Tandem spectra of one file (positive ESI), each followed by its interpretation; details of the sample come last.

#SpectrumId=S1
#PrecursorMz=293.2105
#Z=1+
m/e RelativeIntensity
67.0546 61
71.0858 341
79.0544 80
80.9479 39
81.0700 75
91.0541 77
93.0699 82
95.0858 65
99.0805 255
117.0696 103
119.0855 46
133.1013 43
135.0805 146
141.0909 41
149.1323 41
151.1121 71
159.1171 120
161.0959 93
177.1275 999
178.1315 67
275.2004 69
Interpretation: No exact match. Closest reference: FA 18:3;O ([M+H]+ 295.2268), shifted by -2.0157 (-H2). Formula C18H28O3, [M+H]+. Suggests two fewer hydrogens (one more ring or double bond). The scaffold is a hypothesis. tR 4.3 min.
Fragment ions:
67.0546 = C5H7+
71.0858 = C5H11+
79.0544 = C6H7+
81.0700 = C6H9+
91.0541 = C7H7+
93.0699 = C7H9+
95.0858 = C7H11+
99.0805 = C6H11O+
117.0696 = C9H9+
119.0855 = C9H11+
133.1013 = C10H13+
135.0805 = C9H11O+
141.0909 = C8H13O2+
149.1323 = C11H17+
151.1121 = C10H15O+
159.1171 = C12H15+
161.0959 = C11H13O+
177.1275 = C12H17O+
275.2004 = C18H27O2+

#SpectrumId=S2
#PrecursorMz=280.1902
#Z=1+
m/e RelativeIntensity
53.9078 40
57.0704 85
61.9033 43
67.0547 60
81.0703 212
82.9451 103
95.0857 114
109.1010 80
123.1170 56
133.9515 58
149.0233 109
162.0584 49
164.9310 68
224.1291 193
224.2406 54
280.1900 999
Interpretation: Composition C16H26NO3+; not identified further. Estimated probability 0.99. tR 4.4 min.
Fragment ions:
57.0704 = C4H9+
67.0547 = C5H7+
81.0703 = C6H9+
95.0857 = C7H11+
109.1010 = C8H13+
123.1170 = C9H15+
149.0233 = C8H5O3+
224.1291 = C12H18NO3+
280.1900 = precursor

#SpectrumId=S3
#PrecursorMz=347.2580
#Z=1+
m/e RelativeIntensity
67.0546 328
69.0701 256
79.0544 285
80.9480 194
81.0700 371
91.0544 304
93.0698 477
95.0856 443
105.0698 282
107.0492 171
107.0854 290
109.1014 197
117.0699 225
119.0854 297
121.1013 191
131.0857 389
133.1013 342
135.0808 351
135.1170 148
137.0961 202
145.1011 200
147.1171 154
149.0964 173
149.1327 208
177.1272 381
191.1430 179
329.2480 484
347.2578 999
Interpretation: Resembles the [M+H-2H2O]+ spectrum of FA 18:2;O3 (m/z 293.2111); the precursor differs by +C4H6. Ion formula C22H35O3+. The scaffold is a hypothesis. tR 4.4 min.
Fragment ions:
67.0546 = C5H7+
69.0701 = C5H9+
79.0544 = C6H7+
81.0700 = C6H9+
91.0544 = C7H7+
93.0698 = C7H9+
95.0856 = C7H11+
105.0698 = C8H9+
107.0492 = C7H7O+
107.0854 = C8H11+
109.1014 = C8H13+
117.0699 = C9H9+
119.0854 = C9H11+
121.1013 = C9H13+
131.0857 = C10H11+
133.1013 = C10H13+
135.0808 = C9H11O+
135.1170 = C10H15+
137.0961 = C9H13O+
145.1011 = C11H13+
147.1171 = C11H15+
149.0964 = C10H13O+
149.1327 = C11H17+
177.1272 = C12H17O+
191.1430 = C13H19O+
329.2480 = C22H33O2+
347.2578 = precursor

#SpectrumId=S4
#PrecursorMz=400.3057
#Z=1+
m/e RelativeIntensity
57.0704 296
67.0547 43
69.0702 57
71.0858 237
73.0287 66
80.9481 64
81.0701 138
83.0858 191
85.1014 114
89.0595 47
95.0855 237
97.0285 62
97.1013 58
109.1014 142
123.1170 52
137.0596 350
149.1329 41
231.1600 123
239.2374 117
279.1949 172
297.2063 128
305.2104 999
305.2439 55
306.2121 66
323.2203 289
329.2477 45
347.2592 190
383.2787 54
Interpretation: Tentative composition C22H42NO5+. Estimated probability 0.79. tR 4.5 min.
Fragment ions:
57.0704 = C4H9+
67.0547 = C5H7+
69.0702 = C5H9+
71.0858 = C5H11+
73.0287 = C3H5O2+
81.0701 = C6H9+
83.0858 = C6H11+
85.1014 = C6H13+
95.0855 = C7H11+
97.0285 = C5H5O2+
97.1013 = C7H13+
109.1014 = C8H13+
123.1170 = C9H15+
137.0596 = C8H9O2+
149.1329 = C11H17+
231.1600 = C12H23O4+
239.2374 = C16H31O+
297.2063 = C17H29O4+
305.2104 = C19H29O3+
323.2203 = C19H31O4+
329.2477 = C22H33O2+
347.2592 = C22H35O3+
383.2787 = C22H39O5+

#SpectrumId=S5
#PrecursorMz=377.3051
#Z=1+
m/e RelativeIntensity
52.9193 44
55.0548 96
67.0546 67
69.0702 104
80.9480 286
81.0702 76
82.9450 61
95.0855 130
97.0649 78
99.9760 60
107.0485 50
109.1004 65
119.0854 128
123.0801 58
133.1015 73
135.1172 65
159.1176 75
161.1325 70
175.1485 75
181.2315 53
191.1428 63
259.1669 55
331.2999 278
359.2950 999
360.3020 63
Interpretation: Composition C24H41O3+; not identified further. Estimated probability 0.99. tR 4.6 min.
Fragment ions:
55.0548 = C4H7+
67.0546 = C5H7+
69.0702 = C5H9+
81.0702 = C6H9+
95.0855 = C7H11+
97.0649 = C6H9O+
107.0485 = C7H7O+
109.1004 = C8H13+
119.0854 = C9H11+
123.0801 = C8H11O+
133.1015 = C10H13+
135.1172 = C10H15+
159.1176 = C12H15+
161.1325 = C12H17+
175.1485 = C13H19+
191.1428 = C13H19O+
331.2999 = C23H39O+
359.2950 = C24H39O2+

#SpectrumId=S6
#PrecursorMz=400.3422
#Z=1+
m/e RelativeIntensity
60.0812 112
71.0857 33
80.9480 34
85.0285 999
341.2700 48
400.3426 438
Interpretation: Composition C23H46NO4+; not identified further. Class: Fatty Acyls. Estimated probability 1.00. tR 4.6 min.
Fragment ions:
60.0812 = C3H10N+
85.0285 = C4H5O2+
341.2700 = C20H37O4+
400.3426 = precursor

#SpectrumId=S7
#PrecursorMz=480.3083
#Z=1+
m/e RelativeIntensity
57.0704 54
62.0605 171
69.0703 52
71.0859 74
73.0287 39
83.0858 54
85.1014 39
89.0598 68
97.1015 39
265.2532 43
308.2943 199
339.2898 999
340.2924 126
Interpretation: [M+H]+ of LPE 18:1, C23H46NO7P (rule-based lipid annotation). tR 4.6 min.
Fragment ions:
57.0704 = C4H9+
62.0605 = C2H8NO+
69.0703 = C5H9+
71.0859 = C5H11+
83.0858 = C6H11+
89.0598 = C4H9O2+
265.2532 = C18H33O+
308.2943 = C20H38NO+
339.2898 = C21H39O3+

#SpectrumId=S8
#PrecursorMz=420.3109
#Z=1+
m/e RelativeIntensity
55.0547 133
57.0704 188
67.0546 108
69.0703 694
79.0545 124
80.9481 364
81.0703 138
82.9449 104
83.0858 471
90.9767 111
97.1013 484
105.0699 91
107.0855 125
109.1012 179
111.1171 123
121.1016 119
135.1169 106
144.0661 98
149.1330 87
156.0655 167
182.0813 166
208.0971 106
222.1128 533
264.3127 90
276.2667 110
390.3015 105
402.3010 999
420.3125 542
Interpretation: Composition C25H42NO4+; not identified further. Estimated probability 0.98. tR 4.7 min.
Fragment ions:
55.0547 = C4H7+
57.0704 = C4H9+
67.0546 = C5H7+
69.0703 = C5H9+
79.0545 = C6H7+
81.0703 = C6H9+
83.0858 = C6H11+
97.1013 = C7H13+
105.0699 = C8H9+
107.0855 = C8H11+
109.1012 = C8H13+
111.1171 = C8H15+
121.1016 = C9H13+
135.1169 = C10H15+
144.0661 = C6H10NO3+
149.1330 = C11H17+
156.0655 = C7H10NO3+
182.0813 = C9H12NO3+
208.0971 = C11H14NO3+
222.1128 = C12H16NO3+
390.3015 = C24H40NO3+
402.3010 = C25H40NO3+
420.3125 = precursor

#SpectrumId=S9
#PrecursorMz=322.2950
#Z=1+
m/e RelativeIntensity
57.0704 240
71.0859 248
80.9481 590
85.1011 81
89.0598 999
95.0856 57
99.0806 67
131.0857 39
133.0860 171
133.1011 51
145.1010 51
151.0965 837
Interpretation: C17H40NO4+; most likely C17H36O4 as [M+NH4]+. No structure assigned. Class: Organooxygen compounds. Estimated probability 0.93. tR 4.7 min.
Fragment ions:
57.0704 = C4H9+
71.0859 = C5H11+
85.1011 = C6H13+
95.0856 = C7H11+
99.0806 = C6H11O+
133.1011 = C10H13+
151.0965 = C6H15O4+
Structure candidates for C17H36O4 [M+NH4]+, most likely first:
2-[2-(2-undecoxyethoxy)ethoxy]ethanol, CCCCCCCCCCCOCCOCCOCCO (0.30)
2-[2-(2-undecan-2-yloxyethoxy)ethoxy]ethanol, CCCCCCCCCC(C)OCCOCCOCCO (0.20)
2-[2-(2-undecan-3-yloxyethoxy)ethoxy]ethanol, CCCCCCCCC(CC)OCCOCCOCCO (0.06)
none of these (0.44)

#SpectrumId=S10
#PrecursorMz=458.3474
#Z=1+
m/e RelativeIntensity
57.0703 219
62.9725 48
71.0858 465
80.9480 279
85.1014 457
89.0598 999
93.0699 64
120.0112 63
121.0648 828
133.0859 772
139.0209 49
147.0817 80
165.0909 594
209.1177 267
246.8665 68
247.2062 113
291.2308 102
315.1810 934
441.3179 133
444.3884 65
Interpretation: Composition C25H48NO6+; not identified further. Class: Benzene and substituted derivatives. Estimated probability 1.00. tR 4.7 min.
Fragment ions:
57.0703 = C4H9+
71.0858 = C5H11+
85.1014 = C6H13+
93.0699 = C7H9+
121.0648 = C8H9O+
165.0909 = C10H13O2+
209.1177 = C12H17O3+
247.2062 = C17H27O+
315.1810 = C16H27O6+

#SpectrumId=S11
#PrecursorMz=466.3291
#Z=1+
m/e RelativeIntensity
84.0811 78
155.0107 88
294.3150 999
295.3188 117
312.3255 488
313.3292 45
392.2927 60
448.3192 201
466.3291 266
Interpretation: C23H49NO6P+; most likely C23H48NO6P as [M+H]+. No structure assigned. Class: Glycerophospholipids. Estimated probability 0.96. tR 4.8 min.
Fragment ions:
84.0811 = C5H10N+
155.0107 = C3H8O5P+
294.3150 = C20H40N+
312.3255 = C20H42NO+
392.2927 = C20H43NO4P+
448.3192 = C23H47NO5P+
466.3291 = precursor
Structure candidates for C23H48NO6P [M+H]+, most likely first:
CCCCCCCCC=CCCCCCCCCNCCOP(=O)(O)OCC(O)CO (in silico) (0.09)
none of these (0.91)

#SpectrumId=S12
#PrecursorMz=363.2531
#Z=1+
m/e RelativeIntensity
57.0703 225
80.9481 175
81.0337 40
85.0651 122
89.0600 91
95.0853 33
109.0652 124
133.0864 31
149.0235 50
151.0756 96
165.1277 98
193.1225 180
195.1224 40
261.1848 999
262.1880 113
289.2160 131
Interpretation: Composition C22H35O4+; not identified further. Estimated probability 1.00. tR 4.9 min.
Fragment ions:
57.0703 = C4H9+
85.0651 = C5H9O+
109.0652 = C7H9O+
149.0235 = C8H5O3+
151.0756 = C9H11O2+
165.1277 = C11H17O+
193.1225 = C12H17O2+
261.1848 = C17H25O2+
289.2160 = C19H29O2+

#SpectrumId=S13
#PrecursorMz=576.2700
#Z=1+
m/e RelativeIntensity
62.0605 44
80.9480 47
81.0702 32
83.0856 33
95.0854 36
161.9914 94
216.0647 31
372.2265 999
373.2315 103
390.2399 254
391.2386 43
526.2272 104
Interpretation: Not annotated. tR 4.9 min.

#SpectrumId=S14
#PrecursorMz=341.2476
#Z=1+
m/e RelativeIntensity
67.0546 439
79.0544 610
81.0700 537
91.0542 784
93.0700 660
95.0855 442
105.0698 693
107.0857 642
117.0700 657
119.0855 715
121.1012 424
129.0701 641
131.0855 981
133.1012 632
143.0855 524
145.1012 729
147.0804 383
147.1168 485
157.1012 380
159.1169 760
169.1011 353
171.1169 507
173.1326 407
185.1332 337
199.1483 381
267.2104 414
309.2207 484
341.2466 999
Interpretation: Composition C23H33O2+; not identified further. Estimated probability 1.00. tR 5.0 min.
Fragment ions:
67.0546 = C5H7+
79.0544 = C6H7+
81.0700 = C6H9+
91.0542 = C7H7+
93.0700 = C7H9+
95.0855 = C7H11+
105.0698 = C8H9+
107.0857 = C8H11+
117.0700 = C9H9+
119.0855 = C9H11+
121.1012 = C9H13+
129.0701 = C10H9+
131.0855 = C10H11+
133.1012 = C10H13+
143.0855 = C11H11+
145.1012 = C11H13+
147.0804 = C10H11O+
147.1168 = C11H15+
157.1012 = C12H13+
159.1169 = C12H15+
169.1011 = C13H13+
171.1169 = C13H15+
173.1326 = C13H17+
185.1332 = C14H17+
199.1483 = C15H19+
267.2104 = C20H27+
309.2207 = C22H29O+
341.2466 = precursor

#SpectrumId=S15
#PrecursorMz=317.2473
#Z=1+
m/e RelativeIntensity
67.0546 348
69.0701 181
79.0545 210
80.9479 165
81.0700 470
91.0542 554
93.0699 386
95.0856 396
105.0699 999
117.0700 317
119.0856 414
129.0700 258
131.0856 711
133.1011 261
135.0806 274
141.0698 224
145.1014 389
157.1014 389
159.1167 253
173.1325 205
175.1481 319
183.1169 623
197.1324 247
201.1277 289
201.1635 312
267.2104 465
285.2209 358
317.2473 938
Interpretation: Composition C21H33O2+; not identified further. Estimated probability 1.00. tR 5.1 min.
Fragment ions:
67.0546 = C5H7+
69.0701 = C5H9+
79.0545 = C6H7+
81.0700 = C6H9+
91.0542 = C7H7+
93.0699 = C7H9+
95.0856 = C7H11+
105.0699 = C8H9+
117.0700 = C9H9+
119.0856 = C9H11+
129.0700 = C10H9+
131.0856 = C10H11+
133.1011 = C10H13+
135.0806 = C9H11O+
141.0698 = C11H9+
145.1014 = C11H13+
157.1014 = C12H13+
159.1167 = C12H15+
173.1325 = C13H17+
175.1481 = C13H19+
201.1277 = C14H17O+
201.1635 = C15H21+
267.2104 = C20H27+
285.2209 = C20H29O+
317.2473 = precursor

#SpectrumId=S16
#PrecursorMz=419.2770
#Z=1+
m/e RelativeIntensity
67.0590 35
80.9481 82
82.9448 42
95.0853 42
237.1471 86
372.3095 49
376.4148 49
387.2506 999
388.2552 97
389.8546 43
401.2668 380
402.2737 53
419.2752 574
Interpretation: C23H40NaO5+; most likely C23H40O5 as [M+Na]+. No structure assigned. Estimated probability 0.93. tR 5.2 min.
Fragment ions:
95.0853 = C7H11+
237.1471 = C12H22NaO3+
387.2506 = C22H36NaO4+
401.2668 = C23H38NaO4+
419.2752 = precursor

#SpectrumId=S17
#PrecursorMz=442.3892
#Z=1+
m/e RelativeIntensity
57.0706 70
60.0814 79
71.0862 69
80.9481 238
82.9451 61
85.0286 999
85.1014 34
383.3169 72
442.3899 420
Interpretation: Level 3: CAR 19:0 | C26H51NO4 | [M+H]+. tR 5.2 min.
Fragment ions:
57.0706 = C4H9+
60.0814 = C3H10N+
71.0862 = C5H11+
85.0286 = C4H5O2+
383.3169 = C23H43O4+
442.3899 = precursor

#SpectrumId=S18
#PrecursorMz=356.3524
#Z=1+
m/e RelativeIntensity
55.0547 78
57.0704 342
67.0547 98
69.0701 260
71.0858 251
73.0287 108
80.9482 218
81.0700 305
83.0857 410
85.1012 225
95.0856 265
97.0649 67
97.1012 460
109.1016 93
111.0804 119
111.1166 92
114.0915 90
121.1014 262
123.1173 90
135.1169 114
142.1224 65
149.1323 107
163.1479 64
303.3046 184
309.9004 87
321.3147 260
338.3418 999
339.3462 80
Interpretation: Composition C22H46NO2+; not identified further. Class: Fatty Acyls. Estimated probability 1.00. tR 5.3 min.
Fragment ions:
55.0547 = C4H7+
57.0704 = C4H9+
67.0547 = C5H7+
69.0701 = C5H9+
71.0858 = C5H11+
73.0287 = C3H5O2+
81.0700 = C6H9+
83.0857 = C6H11+
85.1012 = C6H13+
95.0856 = C7H11+
97.0649 = C6H9O+
97.1012 = C7H13+
109.1016 = C8H13+
111.0804 = C7H11O+
111.1166 = C8H15+
114.0915 = C6H12NO+
121.1014 = C9H13+
123.1173 = C9H15+
135.1169 = C10H15+
142.1224 = C8H16NO+
149.1323 = C11H17+
163.1479 = C12H19+
303.3046 = C22H39+
321.3147 = C22H41O+
338.3418 = C22H44NO+

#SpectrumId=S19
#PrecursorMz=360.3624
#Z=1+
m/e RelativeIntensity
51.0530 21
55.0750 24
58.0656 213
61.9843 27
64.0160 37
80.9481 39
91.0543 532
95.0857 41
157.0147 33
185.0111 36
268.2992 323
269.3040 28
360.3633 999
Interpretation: Cetalkonium, CCCCCCCCCCCCCCCC[N+](C)(C)Cc1ccccc1 or a close isomer (C25H46N, [M]+). Class: Benzene and substituted derivatives. Estimated probability 0.95. tR 5.3 min.
Fragment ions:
58.0656 = C3H8N+
91.0543 = C7H7+
95.0857 = C7H11+
268.2992 = C18H38N+
360.3633 = precursor
Structure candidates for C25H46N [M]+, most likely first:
Cetalkonium, CCCCCCCCCCCCCCCC[N+](C)(C)Cc1ccccc1 (0.95)
none of these (0.05)

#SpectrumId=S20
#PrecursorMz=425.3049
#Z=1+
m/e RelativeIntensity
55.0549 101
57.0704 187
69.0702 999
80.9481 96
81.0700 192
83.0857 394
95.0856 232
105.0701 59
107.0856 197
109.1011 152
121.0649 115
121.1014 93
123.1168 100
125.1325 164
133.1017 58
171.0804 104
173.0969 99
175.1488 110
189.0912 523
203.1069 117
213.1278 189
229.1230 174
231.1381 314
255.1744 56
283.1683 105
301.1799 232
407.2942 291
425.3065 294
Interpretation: Composition C28H41O3+; not identified further. Estimated probability 1.00. tR 5.3 min.
Fragment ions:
55.0549 = C4H7+
57.0704 = C4H9+
69.0702 = C5H9+
81.0700 = C6H9+
83.0857 = C6H11+
95.0856 = C7H11+
105.0701 = C8H9+
107.0856 = C8H11+
109.1011 = C8H13+
121.0649 = C8H9O+
121.1014 = C9H13+
123.1168 = C9H15+
125.1325 = C9H17+
133.1017 = C10H13+
171.0804 = C12H11O+
173.0969 = C12H13O+
175.1488 = C13H19+
189.0912 = C12H13O2+
203.1069 = C13H15O2+
213.1278 = C15H17O+
229.1230 = C15H17O2+
231.1381 = C15H19O2+
255.1744 = C18H23O+
283.1683 = C19H23O2+
301.1799 = C19H25O3+
407.2942 = C28H39O2+
425.3065 = precursor

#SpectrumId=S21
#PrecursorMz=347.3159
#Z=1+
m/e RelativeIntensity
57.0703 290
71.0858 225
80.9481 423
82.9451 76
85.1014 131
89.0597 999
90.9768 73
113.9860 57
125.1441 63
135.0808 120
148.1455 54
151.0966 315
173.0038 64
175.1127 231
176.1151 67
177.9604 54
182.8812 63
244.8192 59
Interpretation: C20H43O4+; most likely C20H42O4 as [M+H]+. No structure assigned. Class: Organooxygen compounds. Estimated probability 0.95. tR 5.5 min.
Fragment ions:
57.0703 = C4H9+
71.0858 = C5H11+
85.1014 = C6H13+
151.0966 = C6H15O4+
Structure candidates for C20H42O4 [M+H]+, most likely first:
2-[2-(2-tetradecoxyethoxy)ethoxy]ethanol, CCCCCCCCCCCCCCOCCOCCOCCO (0.44)
none of these (0.56)

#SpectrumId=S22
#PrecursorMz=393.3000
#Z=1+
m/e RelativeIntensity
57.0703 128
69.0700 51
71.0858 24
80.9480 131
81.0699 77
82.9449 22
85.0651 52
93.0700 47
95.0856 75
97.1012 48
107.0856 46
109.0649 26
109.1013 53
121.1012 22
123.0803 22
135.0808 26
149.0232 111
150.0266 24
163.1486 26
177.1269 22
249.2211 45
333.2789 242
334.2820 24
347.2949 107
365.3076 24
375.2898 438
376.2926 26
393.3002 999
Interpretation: Composition C24H41O4+; not identified further. Estimated probability 1.00. tR 5.5 min.
Fragment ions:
57.0703 = C4H9+
69.0700 = C5H9+
71.0858 = C5H11+
81.0699 = C6H9+
85.0651 = C5H9O+
93.0700 = C7H9+
95.0856 = C7H11+
97.1012 = C7H13+
107.0856 = C8H11+
109.0649 = C7H9O+
109.1013 = C8H13+
121.1012 = C9H13+
123.0803 = C8H11O+
135.0808 = C9H11O+
149.0232 = C8H5O3+
163.1486 = C12H19+
177.1269 = C12H17O+
249.2211 = C17H29O+
333.2789 = C22H37O2+
347.2949 = C23H39O2+
375.2898 = C24H39O3+
393.3002 = precursor

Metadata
Source given for the study: environmental samples
Instrument: Q Exactive
Preparation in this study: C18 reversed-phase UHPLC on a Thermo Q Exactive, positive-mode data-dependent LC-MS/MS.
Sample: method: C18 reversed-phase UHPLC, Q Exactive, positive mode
Data set: EMP 500 Metabolomics
MassIVE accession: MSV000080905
